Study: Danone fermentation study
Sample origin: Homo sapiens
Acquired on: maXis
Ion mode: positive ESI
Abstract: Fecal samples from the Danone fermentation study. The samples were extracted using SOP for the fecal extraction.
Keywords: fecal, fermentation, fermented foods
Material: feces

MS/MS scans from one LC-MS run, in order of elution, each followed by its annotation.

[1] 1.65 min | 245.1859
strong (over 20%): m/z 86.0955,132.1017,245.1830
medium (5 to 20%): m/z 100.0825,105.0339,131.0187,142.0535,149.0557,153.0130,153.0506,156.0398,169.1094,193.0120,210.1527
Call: Likely formula C12H24N2O3 ([M+H]+, ion C12H25N2O3+). Class: Carboxylic acids and derivatives. (p = 0.97).
Ranked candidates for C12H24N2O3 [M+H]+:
  Leucylleucine, CC(C)CC(N)C(=O)NC(CC(C)C)C(=O)O 0.10
  H-Leu-Ile-OH, CCC(C)C(NC(=O)C(N)CC(C)C)C(=O)O 0.05
  other 0.85
Peak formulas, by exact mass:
  245.1830 = C12H25N2O3+ (precursor)
  132.1017 = C6H14NO2+ (loss of C6H11NO)
  105.0339 = C7H5O+ (loss of C5H20N2O2)
  86.0955 = C5H12N+ (loss of C7H13NO3)

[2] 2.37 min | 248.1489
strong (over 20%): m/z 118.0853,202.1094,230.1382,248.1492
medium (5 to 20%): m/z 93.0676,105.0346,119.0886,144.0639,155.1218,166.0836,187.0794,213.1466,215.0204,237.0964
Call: Likely formula C11H21NO5 ([M+H]+, ion C11H22NO5+). Class: Carboxylic acids and derivatives. (p = 0.93).
Peak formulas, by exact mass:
  248.1492 = C11H22NO5+ (precursor)
  230.1382 = C11H20NO4+ (loss of H2O)
  118.0853 = C5H12NO2+ (loss of C6H10O3)

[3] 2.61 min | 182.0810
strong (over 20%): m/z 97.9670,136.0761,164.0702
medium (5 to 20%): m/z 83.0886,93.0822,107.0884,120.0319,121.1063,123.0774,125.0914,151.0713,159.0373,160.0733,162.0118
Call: Likely formula C9H11NO3 ([M+H]+, ion C9H12NO3+). (p = 0.99).
Ranked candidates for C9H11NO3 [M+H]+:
  CCNc1c(O)cccc1C(=O)O 0.44
  other 0.56
Peak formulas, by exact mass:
  164.0702 = C9H10NO2+ (loss of H2O)
  136.0761 = C8H10NO+ (loss of CH2O2)

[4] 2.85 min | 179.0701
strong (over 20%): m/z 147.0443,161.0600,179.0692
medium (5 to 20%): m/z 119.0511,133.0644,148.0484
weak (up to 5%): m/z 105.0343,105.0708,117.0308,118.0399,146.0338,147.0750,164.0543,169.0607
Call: Likely formula C10H10O3 ([M+H]+, ion C10H11O3+). (p = 0.91).
Ranked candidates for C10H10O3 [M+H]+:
  3-(3-hydroxy-4-methoxyphenyl)prop-2-enal, COc1ccc(C=CC=O)cc1O 0.13
  Coniferyl aldehyde, COc1cc(C=CC=O)ccc1O 0.10
  3-(2-hydroxy-3-methoxyphenyl)prop-2-enal, COc1cccc(C=CC=O)c1O 0.04
  other 0.73
Peak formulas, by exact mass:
  179.0692 = C10H11O3+ (precursor)
  161.0600 = C10H9O2+ (loss of H2O)
  147.0443 = C9H7O2+ (loss of CH4O)
  133.0644 = C9H9O+ (loss of CH2O2)

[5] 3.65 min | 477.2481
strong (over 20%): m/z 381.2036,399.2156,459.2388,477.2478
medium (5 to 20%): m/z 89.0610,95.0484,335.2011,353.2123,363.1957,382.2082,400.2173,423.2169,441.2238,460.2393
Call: Composition C26H37O8+; not identified further. (p = 0.93).
Peak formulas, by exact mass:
  477.2478 = C26H37O8+ (precursor)
  399.2156 = C24H31O5+ (loss of C2H6O3)
  381.2036 = C24H29O4+ (loss of C2H8O4)
  95.0484 = C6H7O+

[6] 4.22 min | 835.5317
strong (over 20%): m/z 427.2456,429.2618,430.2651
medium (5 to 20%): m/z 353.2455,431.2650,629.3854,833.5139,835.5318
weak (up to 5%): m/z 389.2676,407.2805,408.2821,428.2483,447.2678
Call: Composition C48H76NaO10+; not identified further. Class: Steroids and steroid derivatives. (p = 1.00).
Peak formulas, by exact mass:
  835.5318 = C48H76NaO10+ (precursor)
  447.2678 = C33H35O+
  429.2618 = C26H37O5+
  427.2456 = C26H35O5+
  389.2676 = C24H37O4+
  353.2455 = C24H33O2+

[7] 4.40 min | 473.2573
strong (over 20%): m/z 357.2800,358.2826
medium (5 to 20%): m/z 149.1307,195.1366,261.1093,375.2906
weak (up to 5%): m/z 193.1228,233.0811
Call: [M+H]+ of C24H40O7S: Ursodeoxycholic acid 3-sulfate, CC(CCC(=O)O)C1CCC2C3C(O)CC4CC(OS(=O)(=O)O)CCC4(C)C3CCC12C, or an isomer much like it. Class: Steroids and steroid derivatives. (p = 0.94).
Ranked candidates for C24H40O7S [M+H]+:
  Ursodeoxycholic acid 3-sulfate, CC(CCC(=O)O)C1CCC2C3C(O)CC4CC(OS(=O)(=O)O)CCC4(C)C3CCC12C 0.18
  Chenodeoxycholic acid sulfate, CC(CCC(=O)O)C1CCC2C3C(OS(=O)(=O)O)CC4CC(O)CCC4(C)C3CCC12C 0.08
  deoxycholic acid 12-sulfate, CC(CCC(=O)O)C1CCC2C3CCC4CC(O)CCC4(C)C3CC(OS(=O)(=O)O)C12C 0.04
  other 0.70
Peak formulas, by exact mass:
  357.2800 = C21H41O2S+ (loss of C3O5)
  195.1366 = C12H19O2+

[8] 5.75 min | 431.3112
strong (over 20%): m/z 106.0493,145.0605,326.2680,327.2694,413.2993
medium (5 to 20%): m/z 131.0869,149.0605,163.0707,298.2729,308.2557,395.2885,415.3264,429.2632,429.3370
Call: Likely formula C22H42N2O6 ([M+H]+, ion C22H43N2O6+). Class: Carboxylic acids and derivatives. (p = 0.95).
Ranked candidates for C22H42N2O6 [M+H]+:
  N-3-hydroxy-13-methyl-hexadecanoyl glycyl-serine, CC(C)CCCCCCCCCCCC(O)CC(=O)NCC(=O)NC(CO)C(=O)O 0.46
  CCCCCCCCCCCCCCC(O)CC(=O)NCC(=O)NC(CO)C(=O)O (in silico) 0.04
  other 0.50
Peak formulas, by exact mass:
  413.2993 = C22H41N2O5+ (loss of H2O)
  395.2885 = C22H39N2O4+ (loss of 2 H2O)
  326.2680 = C19H36NO3+ (loss of C3H7NO3)
  298.2729 = C18H36NO2+ (loss of C4H7NO4)
  163.0707 = C5H11N2O4+
  145.0605 = C5H9N2O3+
  106.0493 = C3H8NO3+

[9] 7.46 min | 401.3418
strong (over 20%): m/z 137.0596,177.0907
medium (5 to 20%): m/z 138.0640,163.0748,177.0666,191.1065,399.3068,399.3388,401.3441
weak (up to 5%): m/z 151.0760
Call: Composition C27H45O2+; not identified further. Class: Prenol lipids. (p = 0.99).
Ranked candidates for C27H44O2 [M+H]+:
  CC(=CCCC1(C)CCc2cc(O)cc(C)c2O1)CCCC(C)CCCC(C)C 0.30
  other 0.70
Peak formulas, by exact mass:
  191.1065 = C12H15O2+
  177.0907 = C11H13O2+
  163.0748 = C10H11O2+
  137.0596 = C8H9O2+

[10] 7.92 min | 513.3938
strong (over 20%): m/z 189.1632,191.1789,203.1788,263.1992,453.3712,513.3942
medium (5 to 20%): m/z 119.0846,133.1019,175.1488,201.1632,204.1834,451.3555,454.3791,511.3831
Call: Level 3: related to the [M+H]+ ion of Oleanolic acid 3-acetate, CC(=O)OC1CCC2(C)C(CCC3(C)C2CC=C2C4CC(C)(C)CCC4(C(=O)O)CCC23C)C1(C)C, with +CH2 (+14.0157 Da). Ion C33H53O4+, neutral C33H52O4. The scaffold is a hypothesis.
Peak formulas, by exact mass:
  513.3942 = C33H53O4+ (precursor)
  453.3712 = C31H49O2+ (loss of C2H4O2)
  263.1992 = C17H27O2+
  203.1788 = C15H23+
  201.1632 = C15H21+
  191.1789 = C14H23+
  189.1632 = C14H21+
  119.0846 = C9H11+
